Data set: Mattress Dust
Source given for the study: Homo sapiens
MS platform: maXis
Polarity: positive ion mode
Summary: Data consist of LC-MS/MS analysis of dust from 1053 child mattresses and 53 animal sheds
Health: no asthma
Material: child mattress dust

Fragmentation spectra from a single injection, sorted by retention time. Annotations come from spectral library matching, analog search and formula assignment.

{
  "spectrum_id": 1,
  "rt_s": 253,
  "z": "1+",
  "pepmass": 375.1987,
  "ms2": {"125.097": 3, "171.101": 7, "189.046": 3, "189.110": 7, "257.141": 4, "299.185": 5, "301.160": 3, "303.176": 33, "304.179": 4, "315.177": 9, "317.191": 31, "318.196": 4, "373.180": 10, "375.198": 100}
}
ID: Ion C16H32NaO8+, likely [M+Na]+ of C16H32O8; structure open. Likely class: Carboxylic acids and derivatives.
Peaks:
375.198 C16H32NaO8+ precursor
317.191 C14H30NaO6+ loss of C2H2O2
315.177 C14H28NaO6+ loss of C2H4O2
301.160 C13H26NaO6+ loss of C3H6O2
257.141 C13H21O5+
189.110 C9H17O4+
171.101 C9H15O3+
125.097 C8H13O+

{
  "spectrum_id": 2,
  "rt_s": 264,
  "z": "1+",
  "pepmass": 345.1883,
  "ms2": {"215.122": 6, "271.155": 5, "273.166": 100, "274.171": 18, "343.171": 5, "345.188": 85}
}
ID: Ion C15H30NaO7+, likely [M+Na]+ of C15H30O7; structure open.
Candidates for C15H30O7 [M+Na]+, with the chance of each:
CC(O)COC(C)COC(C)COC(C)COCCC(=O)O: 0.22
CC(O)COC(C)COC(C)COC(C)COC(C)C(=O)O (in silico): 0.12
CCCCOCCOCCOCCOCCOCCC(=O)O: 0.07
not listed: 0.59
Peaks:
345.188 C15H30NaO7+ precursor
273.166 C12H26NaO5+ loss of C3H4O2
271.155 C14H23O5+ loss of CH7NaO2

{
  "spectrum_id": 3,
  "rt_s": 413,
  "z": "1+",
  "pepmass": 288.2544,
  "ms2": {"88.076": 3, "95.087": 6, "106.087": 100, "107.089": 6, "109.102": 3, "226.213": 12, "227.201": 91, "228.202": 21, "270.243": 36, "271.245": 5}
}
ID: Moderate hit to Lauryl diethanolamide, CCCCCCCCCCCC(=O)N(CCO)CCO; C16H33NO3 as [M+H]+. The formula is firmer than the structure. Chain, branch and double-bond positions are not determined. (Fatty Acyls).
Peaks:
270.243 C16H32NO2+ loss of H2O
227.201 C14H27O2+ loss of C2H7NO
109.102 C8H13+
106.087 C4H12NO2+
95.087 C7H11+
88.076 C4H10NO+

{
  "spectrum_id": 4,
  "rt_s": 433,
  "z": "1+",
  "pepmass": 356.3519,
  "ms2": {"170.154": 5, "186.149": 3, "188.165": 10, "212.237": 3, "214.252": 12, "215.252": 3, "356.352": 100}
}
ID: Ion formula C22H46NO2+; adduct and structure open.
Peaks:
356.352 C22H46NO2+ precursor
214.252 C14H32N+
212.237 C14H30N+
188.165 C10H22NO2+
186.149 C10H20NO2+
170.154 C10H20NO+

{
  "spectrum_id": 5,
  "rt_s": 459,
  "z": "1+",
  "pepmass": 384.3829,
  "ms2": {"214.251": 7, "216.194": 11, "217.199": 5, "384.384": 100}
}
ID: Ion formula C24H50NO2+; adduct and structure open.
Candidates, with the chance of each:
dodecyl 12-aminododecanoate, CCCCCCCCCCCCOC(=O)CCCCCCCCCCCN as [M+H]+: 0.06
1-carboxynonyl-dodecyl-dimethylazanium, CCCCCCCCCCCC[N+](C)(C)C(CCCCCCCC)C(=O)O as [M]+: 0.04
not listed: 0.90
Peaks:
384.384 C24H50NO2+ precursor
216.194 C12H26NO2+
214.251 C14H32N+

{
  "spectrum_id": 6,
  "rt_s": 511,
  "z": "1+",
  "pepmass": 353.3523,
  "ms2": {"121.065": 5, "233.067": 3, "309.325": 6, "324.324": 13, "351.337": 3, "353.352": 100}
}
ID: Ion formula C22H45N2O+; adduct and structure open.
Peaks:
353.352 C22H45N2O+ precursor
324.324 C21H42NO+ loss of CH3N
309.325 C20H41N2+ loss of C2H4O
121.065 C8H9O+

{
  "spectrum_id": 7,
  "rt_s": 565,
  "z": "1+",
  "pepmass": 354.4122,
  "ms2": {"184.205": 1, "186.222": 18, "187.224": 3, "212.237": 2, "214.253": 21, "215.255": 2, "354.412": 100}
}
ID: Ion formula C24H52N+; adduct and structure open. Likely class: Organonitrogen compounds.
Peaks:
354.412 C24H52N+ precursor
214.253 C14H32N+
212.237 C14H30N+
186.222 C12H28N+
184.205 C12H26N+

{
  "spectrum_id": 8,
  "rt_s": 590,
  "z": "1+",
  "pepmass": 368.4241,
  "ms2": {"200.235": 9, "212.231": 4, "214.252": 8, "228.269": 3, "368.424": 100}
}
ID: Ion formula C25H54N+; adduct and structure open. Likely class: Organonitrogen compounds.
Candidates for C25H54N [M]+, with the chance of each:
dodecyl-dimethyl-undecylazanium, CCCCCCCCCCCC[N+](C)(C)CCCCCCCCCCC: 0.10
not listed: 0.90
Peaks:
368.424 C25H54N+ precursor
228.269 C15H34N+
214.252 C14H32N+
200.235 C13H30N+

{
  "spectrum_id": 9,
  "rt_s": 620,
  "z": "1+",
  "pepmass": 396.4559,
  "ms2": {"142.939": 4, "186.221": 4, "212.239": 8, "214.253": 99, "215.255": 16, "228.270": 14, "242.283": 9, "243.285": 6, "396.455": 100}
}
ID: Ion formula C27H58N+; adduct and structure open.
Peaks:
396.455 C27H58N+ precursor
242.283 C16H36N+
228.270 C15H34N+
214.253 C14H32N+
212.239 C14H30N+
186.221 C12H28N+
